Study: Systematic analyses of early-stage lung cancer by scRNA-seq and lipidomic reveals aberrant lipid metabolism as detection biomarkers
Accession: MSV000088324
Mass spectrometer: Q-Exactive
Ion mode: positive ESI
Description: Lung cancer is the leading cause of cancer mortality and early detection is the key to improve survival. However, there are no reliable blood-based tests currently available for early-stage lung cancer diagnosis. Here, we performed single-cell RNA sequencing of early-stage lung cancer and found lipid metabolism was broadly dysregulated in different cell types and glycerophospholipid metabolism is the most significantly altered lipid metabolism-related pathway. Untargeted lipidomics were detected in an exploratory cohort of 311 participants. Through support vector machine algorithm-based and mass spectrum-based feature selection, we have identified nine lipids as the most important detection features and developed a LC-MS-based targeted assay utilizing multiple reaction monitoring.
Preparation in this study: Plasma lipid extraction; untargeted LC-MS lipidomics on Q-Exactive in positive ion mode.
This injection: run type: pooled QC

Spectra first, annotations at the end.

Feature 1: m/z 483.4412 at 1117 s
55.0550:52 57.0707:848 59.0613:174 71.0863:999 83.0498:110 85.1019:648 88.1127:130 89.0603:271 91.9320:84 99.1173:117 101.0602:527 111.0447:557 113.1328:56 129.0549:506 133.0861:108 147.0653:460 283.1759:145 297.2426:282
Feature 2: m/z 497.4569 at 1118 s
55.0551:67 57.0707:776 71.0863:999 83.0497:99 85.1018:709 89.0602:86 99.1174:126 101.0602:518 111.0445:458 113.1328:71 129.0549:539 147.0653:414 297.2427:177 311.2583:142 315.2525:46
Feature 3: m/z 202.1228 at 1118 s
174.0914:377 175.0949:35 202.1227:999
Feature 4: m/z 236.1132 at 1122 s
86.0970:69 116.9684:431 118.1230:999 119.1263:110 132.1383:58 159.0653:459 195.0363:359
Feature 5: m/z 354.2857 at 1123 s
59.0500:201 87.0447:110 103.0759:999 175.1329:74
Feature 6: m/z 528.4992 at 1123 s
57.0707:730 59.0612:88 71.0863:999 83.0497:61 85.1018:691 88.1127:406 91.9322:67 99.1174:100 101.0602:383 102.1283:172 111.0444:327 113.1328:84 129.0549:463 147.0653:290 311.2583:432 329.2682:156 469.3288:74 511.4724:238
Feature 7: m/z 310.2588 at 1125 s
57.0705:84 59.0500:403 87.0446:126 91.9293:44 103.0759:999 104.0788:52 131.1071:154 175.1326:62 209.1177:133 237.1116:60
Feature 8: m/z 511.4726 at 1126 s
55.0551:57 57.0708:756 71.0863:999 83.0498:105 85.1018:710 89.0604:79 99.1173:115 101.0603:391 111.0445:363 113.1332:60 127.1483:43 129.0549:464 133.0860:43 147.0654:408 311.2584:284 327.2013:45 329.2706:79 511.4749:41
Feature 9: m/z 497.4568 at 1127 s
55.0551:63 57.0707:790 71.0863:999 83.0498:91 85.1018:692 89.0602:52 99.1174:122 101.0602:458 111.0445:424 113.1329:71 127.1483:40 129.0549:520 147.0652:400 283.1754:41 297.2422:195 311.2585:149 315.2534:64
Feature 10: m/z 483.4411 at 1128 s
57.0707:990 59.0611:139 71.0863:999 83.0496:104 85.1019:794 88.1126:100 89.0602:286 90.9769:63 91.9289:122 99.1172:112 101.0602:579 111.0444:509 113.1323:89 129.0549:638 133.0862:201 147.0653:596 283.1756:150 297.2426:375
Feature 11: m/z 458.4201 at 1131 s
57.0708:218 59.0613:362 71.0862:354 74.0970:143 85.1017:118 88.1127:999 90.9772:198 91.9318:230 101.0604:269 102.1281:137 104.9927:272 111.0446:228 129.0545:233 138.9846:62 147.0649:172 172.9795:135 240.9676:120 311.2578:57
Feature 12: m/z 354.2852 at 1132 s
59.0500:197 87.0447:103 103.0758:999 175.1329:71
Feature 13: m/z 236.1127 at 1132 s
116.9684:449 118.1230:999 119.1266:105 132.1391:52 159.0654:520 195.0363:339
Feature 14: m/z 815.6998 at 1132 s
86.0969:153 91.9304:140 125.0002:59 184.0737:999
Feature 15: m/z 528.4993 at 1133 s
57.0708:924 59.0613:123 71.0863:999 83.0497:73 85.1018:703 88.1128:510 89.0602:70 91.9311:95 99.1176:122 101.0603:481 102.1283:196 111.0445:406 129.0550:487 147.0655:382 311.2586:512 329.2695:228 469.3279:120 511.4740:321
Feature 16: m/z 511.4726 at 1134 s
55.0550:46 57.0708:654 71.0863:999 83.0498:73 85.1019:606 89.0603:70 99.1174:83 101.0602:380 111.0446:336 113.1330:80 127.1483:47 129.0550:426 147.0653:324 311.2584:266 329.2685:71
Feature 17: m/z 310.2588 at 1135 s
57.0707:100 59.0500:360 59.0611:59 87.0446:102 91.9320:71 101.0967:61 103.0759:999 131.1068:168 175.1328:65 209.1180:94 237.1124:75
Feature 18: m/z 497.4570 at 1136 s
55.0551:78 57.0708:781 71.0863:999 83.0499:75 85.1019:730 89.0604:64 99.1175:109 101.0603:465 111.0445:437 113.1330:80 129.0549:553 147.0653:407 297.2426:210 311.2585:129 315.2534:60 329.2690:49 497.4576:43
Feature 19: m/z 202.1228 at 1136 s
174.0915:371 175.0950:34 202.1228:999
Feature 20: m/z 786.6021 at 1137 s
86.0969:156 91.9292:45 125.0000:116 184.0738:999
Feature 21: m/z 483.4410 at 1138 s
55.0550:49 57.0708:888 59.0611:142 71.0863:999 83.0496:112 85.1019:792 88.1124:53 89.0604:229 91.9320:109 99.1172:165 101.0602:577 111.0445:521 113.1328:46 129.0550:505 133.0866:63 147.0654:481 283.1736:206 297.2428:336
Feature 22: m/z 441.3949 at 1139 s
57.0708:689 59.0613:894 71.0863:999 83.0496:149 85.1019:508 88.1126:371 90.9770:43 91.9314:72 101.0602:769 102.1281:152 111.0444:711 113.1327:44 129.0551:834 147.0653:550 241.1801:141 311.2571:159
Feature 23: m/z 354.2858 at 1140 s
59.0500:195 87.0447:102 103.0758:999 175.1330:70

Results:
1 (483.4412): Ion C30H59O4+, likely [M+H]+ of C30H58O4; structure open. Likely class: Fatty Acyls. Estimated probability 0.97.
Peaks:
  55.0550: C4H7+
  57.0707: C4H9+
  71.0863: C5H11+
  83.0498: C5H7O+
  85.1019: C6H13+
  99.1173: C7H15+
  101.0602: C5H9O2+
  111.0447: C6H7O2+
  113.1328: C8H17+
  129.0549: C6H9O3+
  147.0653: C6H11O4+
  297.2426: C18H33O3+
Chance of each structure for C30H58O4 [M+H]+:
  24% bis(10-methylundecyl) hexanedioate, CC(C)CCCCCCCCCOC(=O)CCCCC(=O)OCCCCCCCCCC(C)C
  9% didodecyl hexanedioate, CCCCCCCCCCCCOC(=O)CCCCC(=O)OCCCCCCCCCCCC
  5% bis(2-ethyldecyl) hexanedioate, CCCCCCCCC(CC)COC(=O)CCCCC(=O)OCC(CC)CCCCCCCC
  4% bis(2-butyloctyl) hexanedioate, CCCCCCC(CCCC)COC(=O)CCCCC(=O)OCC(CCCC)CCCCCC
  58% something else
2 (497.4569): Ion formula C31H61O4+; adduct and structure open. Likely class: Fatty Acyls.
Peaks:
  55.0551: C4H7+
  57.0707: C4H9+
  71.0863: C5H11+
  83.0497: C5H7O+
  85.1018: C6H13+
  99.1174: C7H15+
  101.0602: C5H9O2+
  111.0445: C6H7O2+
  113.1328: C8H17+
  129.0549: C6H9O3+
  147.0653: C6H11O4+
  297.2427: C18H33O3+
  311.2583: C19H35O3+
  315.2525: C18H35O4+
3 (202.1228): Ion formula C13H16NO+; adduct and structure open. Estimated probability 1.00.
Peaks:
  174.0914: C11H12NO+
  202.1227: precursor
4 (236.1132): Ion formula C9H18NO6+; adduct and structure open.
Peaks:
  159.0653: C7H11O4+
5 (354.2857): Ion C17H40NO6+, likely [M+NH4]+ of C17H36O6; structure open. Likely class: Organooxygen compounds.
Peaks:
  59.0500: C3H7O+
  87.0447: C4H7O2+
  103.0759: C5H11O2+
  175.1329: C9H19O3+
Chance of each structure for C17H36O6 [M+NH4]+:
  42% CCCCOCCOCCOCOCCOCCOCCCC
  58% something else
6 (528.4992): Ion formula C32H66NO4+; adduct and structure open. Likely class: Fatty Acyls.
Peaks:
  57.0707: C4H9+
  71.0863: C5H11+
  83.0497: C5H7O+
  85.1018: C6H13+
  99.1174: C7H15+
  101.0602: C5H9O2+
  111.0444: C6H7O2+
  113.1328: C8H17+
  129.0549: C6H9O3+
  147.0653: C6H11O4+
  329.2682: C19H37O4+
  511.4724: C32H63O4+
7 (310.2588): Ion C15H36NO5+, likely [M+NH4]+ of C15H32O5; structure open. Likely class: Organooxygen compounds.
Peaks:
  57.0705: C4H9+
  59.0500: C3H7O+
  87.0446: C4H7O2+
  103.0759: C5H11O2+
  131.1071: C7H15O2+
Chance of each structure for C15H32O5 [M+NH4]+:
  19% CCCCOCCOCCOCOCCOCCCC (in silico)
  81% something else
8 (511.4726): Ion formula C32H63O4+; adduct and structure open. Likely class: Fatty Acyls.
Peaks:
  55.0551: C4H7+
  57.0708: C4H9+
  71.0863: C5H11+
  83.0498: C5H7O+
  85.1018: C6H13+
  99.1173: C7H15+
  101.0603: C5H9O2+
  111.0445: C6H7O2+
  113.1332: C8H17+
  127.1483: C9H19+
  129.0549: C6H9O3+
  147.0654: C6H11O4+
  311.2584: C19H35O3+
  329.2706: C19H37O4+
  511.4749: precursor
9 (497.4568): Ion formula C31H61O4+; adduct and structure open. Likely class: Fatty Acyls. Estimated probability 0.99.
Peaks:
  55.0551: C4H7+
  57.0707: C4H9+
  71.0863: C5H11+
  83.0498: C5H7O+
  85.1018: C6H13+
  99.1174: C7H15+
  101.0602: C5H9O2+
  111.0445: C6H7O2+
  113.1329: C8H17+
  127.1483: C9H19+
  129.0549: C6H9O3+
  147.0652: C6H11O4+
  297.2422: C18H33O3+
  311.2585: C19H35O3+
  315.2534: C18H35O4+
10 (483.4411): Ion C30H59O4+, likely [M+H]+ of C30H58O4; structure open. Likely class: Fatty Acyls.
Peaks:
  57.0707: C4H9+
  71.0863: C5H11+
  83.0496: C5H7O+
  85.1019: C6H13+
  99.1172: C7H15+
  101.0602: C5H9O2+
  111.0444: C6H7O2+
  113.1323: C8H17+
  129.0549: C6H9O3+
  147.0653: C6H11O4+
  297.2426: C18H33O3+
Chance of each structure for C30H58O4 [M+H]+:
  24% bis(10-methylundecyl) hexanedioate, CC(C)CCCCCCCCCOC(=O)CCCCC(=O)OCCCCCCCCCC(C)C
  9% didodecyl hexanedioate, CCCCCCCCCCCCOC(=O)CCCCC(=O)OCCCCCCCCCCCC
  5% bis(2-ethyldecyl) hexanedioate, CCCCCCCCC(CC)COC(=O)CCCCC(=O)OCC(CC)CCCCCCCC
  4% bis(2-butyloctyl) hexanedioate, CCCCCCC(CCCC)COC(=O)CCCCC(=O)OCC(CCCC)CCCCCC
  58% something else
11 (458.4201): Ion formula C27H56NO4+; adduct and structure open. This ion alone may not settle the call. Estimated probability 0.92.
Peaks:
  57.0708: C4H9+
  71.0862: C5H11+
  85.1017: C6H13+
  101.0604: C5H9O2+
  111.0446: C6H7O2+
  129.0545: C6H9O3+
  147.0649: C6H11O4+
12 (354.2852): Ion C17H40NO6+, likely [M+NH4]+ of C17H36O6; structure open. Likely class: Organooxygen compounds. Estimated probability 0.95.
Peaks:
  59.0500: C3H7O+
  87.0447: C4H7O2+
  103.0758: C5H11O2+
  175.1329: C9H19O3+
Chance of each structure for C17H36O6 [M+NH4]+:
  42% CCCCOCCOCCOCOCCOCCOCCCC
  58% something else
13 (236.1127): Ion formula C9H18NO6+; adduct and structure open. Estimated probability 0.98.
Peaks:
  159.0654: C7H11O4+
14 (815.6998): Level 3: SM 42:1;O2 | C47H95N2O6P | [M+H]+.
Peaks:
  86.0969: C5H12N+
  125.0002: C2H6O4P+
15 (528.4993): Ion formula C32H66NO4+; adduct and structure open. Likely class: Fatty Acyls.
Peaks:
  57.0708: C4H9+
  71.0863: C5H11+
  83.0497: C5H7O+
  85.1018: C6H13+
  99.1176: C7H15+
  101.0603: C5H9O2+
  111.0445: C6H7O2+
  129.0550: C6H9O3+
  147.0655: C6H11O4+
  329.2695: C19H37O4+
  511.4740: C32H63O4+
16 (511.4726): Ion formula C32H63O4+; adduct and structure open. Likely class: Fatty Acyls.
Peaks:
  55.0550: C4H7+
  57.0708: C4H9+
  71.0863: C5H11+
  83.0498: C5H7O+
  85.1019: C6H13+
  99.1174: C7H15+
  101.0602: C5H9O2+
  111.0446: C6H7O2+
  113.1330: C8H17+
  127.1483: C9H19+
  129.0550: C6H9O3+
  147.0653: C6H11O4+
  311.2584: C19H35O3+
  329.2685: C19H37O4+
17 (310.2588): Ion C15H36NO5+, likely [M+NH4]+ of C15H32O5; structure open. Likely class: Organooxygen compounds.
Peaks:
  57.0707: C4H9+
  59.0500: C3H7O+
  87.0446: C4H7O2+
  101.0967: C6H13O+
  103.0759: C5H11O2+
  131.1068: C7H15O2+
Chance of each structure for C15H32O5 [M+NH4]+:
  19% CCCCOCCOCCOCOCCOCCCC (in silico)
  81% something else
18 (497.4570): Ion formula C31H61O4+; adduct and structure open. Likely class: Fatty Acyls. Estimated probability 0.99.
Peaks:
  55.0551: C4H7+
  57.0708: C4H9+
  71.0863: C5H11+
  83.0499: C5H7O+
  85.1019: C6H13+
  99.1175: C7H15+
  101.0603: C5H9O2+
  111.0445: C6H7O2+
  113.1330: C8H17+
  129.0549: C6H9O3+
  147.0653: C6H11O4+
  297.2426: C18H33O3+
  311.2585: C19H35O3+
  315.2534: C18H35O4+
  329.2690: C19H37O4+
  497.4576: precursor
19 (202.1228): Ion formula C13H16NO+; adduct and structure open. Estimated probability 1.00.
Peaks:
  174.0915: C11H12NO+
  202.1228: precursor
20 (786.6021): Fragments are those of a phosphatidylcholine. Mass fits PC 36:2, C44H84NO8P, as [M+H]+. Only the total of carbons and double bonds is known.
Peaks:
  86.0969: C5H12N+
  125.0000: C2H6O4P+
21 (483.4410): Ion C30H59O4+, likely [M+H]+ of C30H58O4; structure open. Likely class: Fatty Acyls.
Peaks:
  55.0550: C4H7+
  57.0708: C4H9+
  71.0863: C5H11+
  83.0496: C5H7O+
  85.1019: C6H13+
  99.1172: C7H15+
  101.0602: C5H9O2+
  111.0445: C6H7O2+
  113.1328: C8H17+
  129.0550: C6H9O3+
  147.0654: C6H11O4+
  297.2428: C18H33O3+
Chance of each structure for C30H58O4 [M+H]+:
  24% bis(10-methylundecyl) hexanedioate, CC(C)CCCCCCCCCOC(=O)CCCCC(=O)OCCCCCCCCCC(C)C
  9% didodecyl hexanedioate, CCCCCCCCCCCCOC(=O)CCCCC(=O)OCCCCCCCCCCCC
  5% bis(2-ethyldecyl) hexanedioate, CCCCCCCCC(CC)COC(=O)CCCCC(=O)OCC(CC)CCCCCCCC
  4% bis(2-butyloctyl) hexanedioate, CCCCCCC(CCCC)COC(=O)CCCCC(=O)OCC(CCCC)CCCCCC
  58% something else
22 (441.3949): Ion C27H53O4+, likely [M+H]+ of C27H52O4; structure open. Likely class: Fatty Acyls.
Peaks:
  57.0708: C4H9+
  71.0863: C5H11+
  83.0496: C5H7O+
  85.1019: C6H13+
  101.0602: C5H9O2+
  111.0444: C6H7O2+
  113.1327: C8H17+
  129.0551: C6H9O3+
  147.0653: C6H11O4+
  241.1801: C14H25O3+
Chance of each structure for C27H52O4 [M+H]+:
  14% CCCCCCCCCCCCCOC(=O)CCCCC(=O)OCCCCCCCC (in silico)
  86% something else
23 (354.2858): Ion C17H40NO6+, likely [M+NH4]+ of C17H36O6; structure open. Likely class: Organooxygen compounds. Estimated probability 0.95.
Peaks:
  59.0500: C3H7O+
  87.0447: C4H7O2+
  103.0758: C5H11O2+
  175.1330: C9H19O3+
Chance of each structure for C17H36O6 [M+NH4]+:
  42% CCCCOCCOCCOCOCCOCCOCCCC
  58% something else
